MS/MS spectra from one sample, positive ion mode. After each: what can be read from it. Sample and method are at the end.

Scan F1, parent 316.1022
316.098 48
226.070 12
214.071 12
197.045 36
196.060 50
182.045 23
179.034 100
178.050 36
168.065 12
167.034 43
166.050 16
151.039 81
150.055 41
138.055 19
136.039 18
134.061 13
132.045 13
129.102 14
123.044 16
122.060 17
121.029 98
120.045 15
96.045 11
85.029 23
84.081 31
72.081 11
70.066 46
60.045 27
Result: Level 3: related to the [M+H-2H2O]+ ion of N-acetylneuraminate, CC(O)=NC1C(O)CC(O)(C(=O)O)OC1C(O)C(O)CO, with +C2H2O (+42.0106 Da). Ion formula C13H18NO8+. Treat the relationship as a lead only. Elutes at 0.4 min.
Annotated peaks: 226.070 C10H12NO5+ (C3H6O3 lost); 214.071 C9H12NO5+; 197.045 C9H9O5+; 196.060 C9H10NO4+; 182.045 C8H8NO4+; 179.034 C9H7O4+; 178.050 C9H8NO3+; 168.065 C8H10NO3+; 167.034 C8H7O4+; 166.050 C8H8NO3+; 151.039 C8H7O3+; 150.055 C8H8NO2+; 138.055 C7H8NO2+; 136.039 C7H6NO2+; 132.045 C8H6NO+; 123.044 C7H7O2+; 122.060 C7H8NO+; 121.029 C7H5O2+; 120.045 C7H6NO+; 96.045 C5H6NO+; 85.029 C4H5O2+; 60.045 C2H6NO+

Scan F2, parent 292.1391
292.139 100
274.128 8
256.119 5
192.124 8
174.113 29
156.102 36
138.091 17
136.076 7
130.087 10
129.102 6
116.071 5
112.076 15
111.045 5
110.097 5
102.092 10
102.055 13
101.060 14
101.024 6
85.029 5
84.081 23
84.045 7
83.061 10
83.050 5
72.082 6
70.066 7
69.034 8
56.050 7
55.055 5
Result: Ion formula C12H22NO7+; adduct and structure open. Confidence 0.99. Elutes at 0.4 min.
Annotated peaks: 292.139 C12H22NO7+ (precursor); 256.119 C12H18NO5+ (2 H2O lost); 192.124 C8H18NO4+; 174.113 C8H16NO3+; 156.102 C8H14NO2+; 138.091 C8H12NO+; 136.076 C8H10NO+; 130.087 C6H12NO2+; 116.071 C5H10NO2+; 112.076 C6H10NO+; 111.045 C6H7O2+; 110.097 C7H12N+; 102.092 C5H12NO+; 102.055 C4H8NO2+; 101.060 C5H9O2+; 101.024 C4H5O3+; 85.029 C4H5O2+; 84.081 C5H10N+; 84.045 C4H6NO+; 83.050 C5H7O+; 72.082 C4H10N+; 70.066 C4H8N+; 69.034 C4H5O+; 56.050 C3H6N+; 55.055 C4H7+

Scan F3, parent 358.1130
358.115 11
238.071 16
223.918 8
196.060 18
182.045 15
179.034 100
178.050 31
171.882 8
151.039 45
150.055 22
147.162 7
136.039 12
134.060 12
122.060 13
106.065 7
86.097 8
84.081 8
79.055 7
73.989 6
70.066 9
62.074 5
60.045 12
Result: Ion formula C15H20NO9+; adduct and structure open. Class: Carboxylic acids and derivatives. Confidence 1.00. Elutes at 0.8 min.
Annotated peaks: 358.115 C15H20NO9+ (precursor); 238.071 C11H12NO5+; 196.060 C9H10NO4+; 182.045 C8H8NO4+; 179.034 C9H7O4+; 178.050 C9H8NO3+; 151.039 C8H7O3+; 150.055 C8H8NO2+; 136.039 C7H6NO2+; 134.060 C8H8NO+; 122.060 C7H8NO+; 106.065 C7H8N+; 86.097 C5H12N+; 84.081 C5H10N+; 79.055 C6H7+; 70.066 C4H8N+; 60.045 C2H6NO+

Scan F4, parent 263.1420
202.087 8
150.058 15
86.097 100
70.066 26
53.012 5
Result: C11H23N2O3S+; most likely C11H22N2O3S as [M+H]+. No structure assigned. Class: Carboxylic acids and derivatives. Confidence 0.99. Elutes at 1.1 min.
Annotated peaks: 150.058 C5H12NO2S+; 86.097 C5H12N+; 70.066 C4H8N+

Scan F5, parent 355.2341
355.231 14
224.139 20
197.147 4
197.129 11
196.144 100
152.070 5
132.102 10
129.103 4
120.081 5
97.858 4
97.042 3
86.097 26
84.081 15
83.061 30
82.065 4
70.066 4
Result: Ion formula C17H31N4O4+; adduct and structure open. Another ion of the same compound would help confirm this. Confidence 0.93. Elutes at 2.5 min.
Annotated peaks: 355.231 C17H31N4O4+ (precursor); 224.139 C11H18N3O2+; 197.129 C10H17N2O2+; 196.144 C10H18N3O+; 152.070 C8H10NO2+; 132.102 C6H14NO2+; 120.081 C8H10N+; 86.097 C5H12N+; 84.081 C5H10N+; 83.061 C4H7N2+

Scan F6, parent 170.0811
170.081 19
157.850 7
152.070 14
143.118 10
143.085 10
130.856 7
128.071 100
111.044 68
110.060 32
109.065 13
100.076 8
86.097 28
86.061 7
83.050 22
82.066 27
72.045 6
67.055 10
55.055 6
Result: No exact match. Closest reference: 2-Acetamidophenol, CC(=O)Nc1ccccc1O ([M+H]+ 152.0706), shifted by +18.0106 (+H2O). That gives C8H12NO3+. The link is tentative. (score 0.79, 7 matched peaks). Elutes at 2.7 min.
Annotated peaks: 170.081 C8H12NO3+ (precursor); 152.070 C8H10NO2+ (H2O lost); 128.071 C6H10NO2+ (C2H2O lost); 111.044 C6H7O2+ (C2H5NO lost); 110.060 C6H8NO+ (C2H4O2 lost); 100.076 C5H10NO+ (C3H2O2 lost); 83.050 C5H7O+ (C3H5NO2 lost); 82.066 C5H8N+ (C3H4O3 lost); 67.055 C5H7+

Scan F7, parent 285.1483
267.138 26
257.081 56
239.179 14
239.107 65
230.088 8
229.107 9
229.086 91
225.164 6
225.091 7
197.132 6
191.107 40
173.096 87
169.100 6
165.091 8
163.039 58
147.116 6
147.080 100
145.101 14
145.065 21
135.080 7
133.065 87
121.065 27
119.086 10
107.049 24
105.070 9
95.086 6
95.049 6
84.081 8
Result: Ion formula C18H21O3+; adduct and structure open. Confidence 1.00. Elutes at 3.2 min.
Annotated peaks: 267.138 C18H19O2+ (H2O lost); 239.107 C16H15O2+ (C2H6O lost); 229.086 C14H13O3+ (C4H8 lost); 225.091 C15H13O2+ (C3H8O lost); 197.132 C15H17+ (C3H4O3 lost); 191.107 C12H15O2+ (C6H6O lost); 173.096 C12H13O+; 165.091 C10H13O2+; 163.039 C9H7O3+; 147.116 C11H15+; 147.080 C10H11O+; 145.101 C11H13+; 145.065 C10H9O+; 135.080 C9H11O+; 133.065 C9H9O+; 121.065 C8H9O+; 119.086 C9H11+; 107.049 C7H7O+; 105.070 C8H9+; 95.086 C7H11+; 95.049 C6H7O+

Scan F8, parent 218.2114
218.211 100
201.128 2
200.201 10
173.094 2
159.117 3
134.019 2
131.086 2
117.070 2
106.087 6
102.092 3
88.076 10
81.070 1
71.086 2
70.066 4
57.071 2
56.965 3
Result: Ion formula C12H28NO2+; adduct and structure open. Confidence 1.00. Elutes at 3.3 min.
Annotated peaks: 218.211 C12H28NO2+ (precursor); 200.201 C12H26NO+ (H2O lost); 81.070 C6H9+; 71.086 C5H11+; 57.071 C4H9+

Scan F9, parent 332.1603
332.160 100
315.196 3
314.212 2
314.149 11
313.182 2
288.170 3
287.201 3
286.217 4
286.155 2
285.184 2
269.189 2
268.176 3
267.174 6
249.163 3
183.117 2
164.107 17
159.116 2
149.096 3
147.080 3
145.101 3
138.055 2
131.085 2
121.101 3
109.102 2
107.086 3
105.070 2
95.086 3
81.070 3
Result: Tentative composition C17H22N3O4+. Confidence 0.50. Elutes at 3.5 min.
Annotated peaks: 332.160 C17H22N3O4+ (precursor); 314.149 C17H20N3O3+ (H2O lost); 288.170 C16H22N3O2+ (CO2 lost); 286.155 C16H20N3O2+ (CH2O2 lost); 183.117 C14H15+; 164.107 C10H14NO+; 159.116 C12H15+; 149.096 C10H13O+; 147.080 C10H11O+; 145.101 C11H13+; 138.055 C7H8NO2+; 131.085 C10H11+; 121.101 C9H13+; 109.102 C8H13+; 107.086 C8H11+; 105.070 C8H9+; 95.086 C7H11+; 81.070 C6H9+

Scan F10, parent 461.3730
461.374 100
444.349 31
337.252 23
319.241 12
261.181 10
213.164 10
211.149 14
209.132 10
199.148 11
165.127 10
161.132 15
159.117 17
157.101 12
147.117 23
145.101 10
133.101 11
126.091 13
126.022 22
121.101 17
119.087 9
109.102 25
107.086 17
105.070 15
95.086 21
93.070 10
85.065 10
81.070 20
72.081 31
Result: Tentative composition C28H49N2O3+. Confidence 0.51. Elutes at 4.1 min.
Annotated peaks: 461.374 C28H49N2O3+ (precursor); 444.349 C28H46NO3+ (NH3 lost); 213.164 C16H21+; 211.149 C16H19+; 209.132 C16H17+; 199.148 C15H19+; 165.127 C11H17O+; 161.132 C12H17+; 159.117 C12H15+; 157.101 C12H13+; 147.117 C11H15+; 145.101 C11H13+; 133.101 C10H13+; 126.091 C7H12NO+; 121.101 C9H13+; 119.087 C9H11+; 109.102 C8H13+; 107.086 C8H11+; 105.070 C8H9+; 95.086 C7H11+; 93.070 C7H9+; 85.065 C5H9O+; 81.070 C6H9+; 72.081 C4H10N+

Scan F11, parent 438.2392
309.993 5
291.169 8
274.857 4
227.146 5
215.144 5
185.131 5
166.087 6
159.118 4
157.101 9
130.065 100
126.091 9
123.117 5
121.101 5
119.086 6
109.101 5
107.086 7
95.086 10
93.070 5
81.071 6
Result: Ion formula C25H32N3O4+; adduct and structure open. Confidence 0.96. Elutes at 4.2 min.
Annotated peaks: 215.144 C15H19O+; 166.087 C9H12NO2+; 159.118 C12H15+; 157.101 C12H13+; 130.065 C9H8N+; 126.091 C7H12NO+; 123.117 C9H15+; 121.101 C9H13+; 119.086 C9H11+; 109.101 C8H13+; 107.086 C8H11+; 95.086 C7H11+; 93.070 C7H9+; 81.071 C6H9+

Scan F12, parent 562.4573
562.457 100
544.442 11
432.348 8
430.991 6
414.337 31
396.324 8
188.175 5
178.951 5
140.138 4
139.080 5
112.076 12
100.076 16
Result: C33H60N3O4+; most likely C33H59N3O4 as [M+H]+. No structure assigned. Class: Steroids and steroid derivatives. Confidence 0.95. Elutes at 4.6 min.
Candidates for C33H59N3O4 [M+H]+, with the chance of each: CC(=O)NCCCCNCCCNC(=O)CCC(C)C1CCC2C3CCC4CC(O)CCC4(C)C3CC(O)C12C (0.30); CC(=O)NCCCCNCCCNC(=O)CCC(C)C1CCC2C3CC(O)C4CC(O)CCC4(C)C3CCC12C (0.13); N-acetyl-spermidine-CDCA, CC(=O)NCCCCNCCCNC(=O)CCC(C)C1CCC2C3C(O)CC4CC(O)CCC4(C)C3CCC12C (0.12); something else (0.45)
Annotated peaks: 562.457 C33H60N3O4+ (precursor); 432.348 C27H46NO3+; 414.337 C27H44NO2+; 188.175 C9H22N3O+; 112.076 C6H10NO+; 100.076 C5H10NO+

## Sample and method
Species: Rattus norvegicus
MS platform: Q Exactive
Material: feces
Extract: methanol-water methanol-water (1:1)
Latitude and longitude as deposited: 42.06 N, 87.67 W
Method: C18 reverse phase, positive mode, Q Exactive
Time: time point 2
Treatment: prebiotic diet (GOS and polydextrose)
Strain: Sprague Dawley
Project: ONR Primary - Stool and Plasma
Keywords: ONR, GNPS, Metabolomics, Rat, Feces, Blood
